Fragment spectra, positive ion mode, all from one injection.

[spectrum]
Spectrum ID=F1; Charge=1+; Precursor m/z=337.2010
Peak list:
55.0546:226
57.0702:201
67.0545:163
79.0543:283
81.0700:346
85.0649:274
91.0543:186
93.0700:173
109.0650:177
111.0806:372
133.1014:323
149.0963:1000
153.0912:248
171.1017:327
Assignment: Ion C19H29O5+, likely [M+H]+ of C19H28O5; structure open. Estimated probability 0.93. RT 8.2 min.
Fragment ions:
- 55.0546: C4H7+
- 57.0702: C4H9+
- 67.0545: C5H7+
- 79.0543: C6H7+
- 81.0700: C6H9+
- 85.0649: C5H9O+
- 91.0543: C7H7+
- 93.0700: C7H9+
- 109.0650: C7H9O+
- 111.0806: C7H11O+
- 133.1014: C10H13+
- 149.0963: C10H13O+
- 153.0912: C9H13O2+
- 171.1017: C9H15O3+

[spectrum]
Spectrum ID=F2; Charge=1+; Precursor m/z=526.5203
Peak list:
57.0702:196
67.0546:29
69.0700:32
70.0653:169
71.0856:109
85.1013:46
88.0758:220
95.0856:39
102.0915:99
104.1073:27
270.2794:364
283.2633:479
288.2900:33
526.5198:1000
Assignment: Composition C33H68NO3+; not identified further. Estimated probability 0.98. RT 8.3 min.
Fragment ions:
- 57.0702: C4H9+
- 67.0546: C5H7+
- 69.0700: C5H9+
- 71.0856: C5H11+
- 85.1013: C6H13+
- 95.0856: C7H11+
- 270.2794: C17H36NO+
- 283.2633: C18H35O2+
- 288.2900: C17H38NO2+
- 526.5198: C33H68NO3+ precursor

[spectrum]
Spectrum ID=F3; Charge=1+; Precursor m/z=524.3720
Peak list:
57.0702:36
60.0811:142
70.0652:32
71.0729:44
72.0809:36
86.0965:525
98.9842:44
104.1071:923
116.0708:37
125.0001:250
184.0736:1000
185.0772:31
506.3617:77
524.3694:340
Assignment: Lipid: LPC 18:0 (C26H54NO7P, [M+H]+). RT 8.3 min.
Fragment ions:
- 60.0811: C3H10N+
- 86.0965: C5H12N+
- 98.9842: H4O4P+
- 104.1071: C5H14NO+
- 125.0001: C2H6O4P+
- 184.0736: C5H15NO4P+
- 506.3617: C26H53NO6P+
- 524.3694: C26H55NO7P+ precursor

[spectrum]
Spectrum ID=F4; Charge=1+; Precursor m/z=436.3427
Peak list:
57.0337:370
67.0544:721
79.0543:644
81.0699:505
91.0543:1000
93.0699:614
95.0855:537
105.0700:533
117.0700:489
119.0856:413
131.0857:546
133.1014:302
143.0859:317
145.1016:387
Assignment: Composition C26H46NO4+; not identified further. Estimated probability 0.99. RT 8.3 min.
Fragment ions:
- 57.0337: C3H5O+
- 67.0544: C5H7+
- 79.0543: C6H7+
- 81.0699: C6H9+
- 91.0543: C7H7+
- 93.0699: C7H9+
- 95.0855: C7H11+
- 105.0700: C8H9+
- 117.0700: C9H9+
- 119.0856: C9H11+
- 131.0857: C10H11+
- 133.1014: C10H13+
- 143.0859: C11H11+
- 145.1016: C11H13+

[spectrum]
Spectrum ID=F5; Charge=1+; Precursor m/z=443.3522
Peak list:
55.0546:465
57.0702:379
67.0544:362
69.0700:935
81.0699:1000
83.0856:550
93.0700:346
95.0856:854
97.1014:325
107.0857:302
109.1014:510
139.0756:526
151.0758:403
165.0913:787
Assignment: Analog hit: ergocalciferol | C=C1CCC(O)CC1=CC=C1CCCC2(C)C1CCC2C(C)C=CC(C)C(C)C | [M+H]+ | delta +46.0055 | +CH2O2. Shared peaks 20, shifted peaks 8. Ion C29H47O3+, neutral C29H46O3. The link is tentative. RT 8.3 min.
Fragment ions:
- 55.0546: C4H7+
- 57.0702: C4H9+
- 67.0544: C5H7+
- 69.0700: C5H9+
- 81.0699: C6H9+
- 83.0856: C6H11+
- 93.0700: C7H9+
- 95.0856: C7H11+
- 97.1014: C7H13+
- 107.0857: C8H11+
- 109.1014: C8H13+
- 139.0756: C8H11O2+
- 151.0758: C9H11O2+
- 165.0913: C10H13O2+

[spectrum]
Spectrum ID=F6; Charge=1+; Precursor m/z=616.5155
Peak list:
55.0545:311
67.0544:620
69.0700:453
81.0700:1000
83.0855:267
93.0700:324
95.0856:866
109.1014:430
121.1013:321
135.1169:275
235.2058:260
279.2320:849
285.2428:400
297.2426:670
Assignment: Composition C35H70NO7+; not identified further. Class: Fatty Acyls. Estimated probability 1.00. RT 8.3 min.
Fragment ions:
- 55.0545: C4H7+
- 67.0544: C5H7+
- 69.0700: C5H9+
- 81.0700: C6H9+
- 83.0855: C6H11+
- 93.0700: C7H9+
- 95.0856: C7H11+
- 109.1014: C8H13+
- 121.1013: C9H13+
- 135.1169: C10H15+
- 235.2058: C16H27O+
- 279.2320: C18H31O2+
- 285.2428: C17H33O3+
- 297.2426: C18H33O3+

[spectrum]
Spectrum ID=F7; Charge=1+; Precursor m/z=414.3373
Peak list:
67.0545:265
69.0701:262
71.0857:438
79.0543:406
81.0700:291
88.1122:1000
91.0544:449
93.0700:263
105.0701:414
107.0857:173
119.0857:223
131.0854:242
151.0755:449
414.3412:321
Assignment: Composition C27H44NO2+; not identified further. Estimated probability 0.99. RT 8.3 min.
Fragment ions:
- 67.0545: C5H7+
- 69.0701: C5H9+
- 71.0857: C5H11+
- 79.0543: C6H7+
- 81.0700: C6H9+
- 88.1122: C5H14N+
- 91.0544: C7H7+
- 93.0700: C7H9+
- 105.0701: C8H9+
- 107.0857: C8H11+
- 119.0857: C9H11+
- 131.0854: C10H11+
- 151.0755: C9H11O2+
- 414.3412: C27H44NO2+ precursor

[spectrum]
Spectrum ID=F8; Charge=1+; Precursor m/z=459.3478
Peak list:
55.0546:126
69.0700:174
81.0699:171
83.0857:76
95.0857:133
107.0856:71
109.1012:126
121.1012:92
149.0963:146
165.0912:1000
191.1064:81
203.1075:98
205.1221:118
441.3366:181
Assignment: Ion C29H47O4+, likely [M+H]+ of C29H46O4; structure open. Class: Prenol lipids. Estimated probability 0.71. RT 8.4 min.
Candidates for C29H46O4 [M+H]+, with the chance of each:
- 0.14 CC(=CCCC(C)CCCC(C)CCCC1(C)CCc2c(C)c(O)c(C)c(C)c2O1)C(=O)O (in silico)
- 0.10 Cc1c(C)c2c(c(C=O)c1O)CCC(C)(C(=O)CCC(C)CCCC(C)CCCC(C)C)O2
- 0.76 something else
Fragment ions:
- 55.0546: C4H7+
- 69.0700: C5H9+
- 81.0699: C6H9+
- 83.0857: C6H11+
- 95.0857: C7H11+
- 107.0856: C8H11+
- 109.1012: C8H13+
- 121.1012: C9H13+
- 149.0963: C10H13O+
- 165.0912: C10H13O2+
- 191.1064: C12H15O2+
- 203.1075: C13H15O2+
- 205.1221: C13H17O2+
- 441.3366: C29H45O3+

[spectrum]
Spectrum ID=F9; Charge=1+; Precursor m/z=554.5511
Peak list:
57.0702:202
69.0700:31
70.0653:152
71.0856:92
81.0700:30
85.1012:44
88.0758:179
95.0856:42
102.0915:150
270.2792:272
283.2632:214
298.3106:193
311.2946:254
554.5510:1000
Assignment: Composition C35H72NO3+; not identified further. Estimated probability 0.99. RT 8.4 min.
Fragment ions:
- 57.0702: C4H9+
- 69.0700: C5H9+
- 71.0856: C5H11+
- 81.0700: C6H9+
- 85.1012: C6H13+
- 95.0856: C7H11+
- 270.2792: C17H36NO+
- 283.2632: C18H35O2+
- 298.3106: C19H40NO+
- 311.2946: C20H39O2+
- 554.5510: C35H72NO3+ precursor

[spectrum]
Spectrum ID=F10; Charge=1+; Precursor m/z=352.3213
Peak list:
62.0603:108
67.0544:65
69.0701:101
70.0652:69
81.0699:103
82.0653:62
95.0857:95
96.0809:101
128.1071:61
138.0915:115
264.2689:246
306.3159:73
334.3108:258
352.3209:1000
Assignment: Level 3: NAE 20:2 | C22H41NO2 | [M+H]+. RT 8.4 min.
Fragment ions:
- 62.0603: C2H8NO+
- 67.0544: C5H7+
- 69.0701: C5H9+
- 70.0652: C4H8N+
- 81.0699: C6H9+
- 82.0653: C5H8N+
- 95.0857: C7H11+
- 96.0809: C6H10N+
- 128.1071: C7H14NO+
- 138.0915: C8H12NO+
- 264.2689: C18H34N+
- 306.3159: C21H40N+
- 334.3108: C22H40NO+
- 352.3209: C22H42NO2+ precursor

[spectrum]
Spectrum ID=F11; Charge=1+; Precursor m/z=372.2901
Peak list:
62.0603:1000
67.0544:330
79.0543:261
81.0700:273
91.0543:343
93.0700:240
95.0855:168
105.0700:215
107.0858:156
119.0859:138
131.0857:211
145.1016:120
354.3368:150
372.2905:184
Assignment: Level 3: NAE 22:6 | C24H37NO2 | [M+H]+. RT 8.5 min.
Fragment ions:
- 62.0603: C2H8NO+
- 67.0544: C5H7+
- 79.0543: C6H7+
- 81.0700: C6H9+
- 91.0543: C7H7+
- 93.0700: C7H9+
- 95.0855: C7H11+
- 105.0700: C8H9+
- 107.0858: C8H11+
- 119.0859: C9H11+
- 131.0857: C10H11+
- 145.1016: C11H13+
- 372.2905: C24H38NO2+ precursor

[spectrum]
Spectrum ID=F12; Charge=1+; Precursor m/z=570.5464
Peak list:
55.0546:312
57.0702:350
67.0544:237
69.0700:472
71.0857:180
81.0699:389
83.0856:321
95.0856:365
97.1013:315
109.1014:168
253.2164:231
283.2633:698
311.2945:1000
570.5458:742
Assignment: Best ion formula, uncertain: C35H72NO4+. Estimated probability 0.87. RT 8.5 min.
Fragment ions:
- 55.0546: C4H7+
- 57.0702: C4H9+
- 67.0544: C5H7+
- 69.0700: C5H9+
- 71.0857: C5H11+
- 81.0699: C6H9+
- 83.0856: C6H11+
- 95.0856: C7H11+
- 97.1013: C7H13+
- 109.1014: C8H13+
- 253.2164: C16H29O2+
- 283.2633: C18H35O2+
- 311.2945: C20H39O2+
- 570.5458: C35H72NO4+ precursor

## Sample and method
Organism or sample type: Mus musculus
Instrument: Q Exactive
Study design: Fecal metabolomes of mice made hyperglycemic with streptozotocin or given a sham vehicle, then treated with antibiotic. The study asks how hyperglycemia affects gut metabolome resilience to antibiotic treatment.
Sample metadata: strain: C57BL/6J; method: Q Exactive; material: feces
Project: Hyperglycemic Gut Antibiotic Resilience
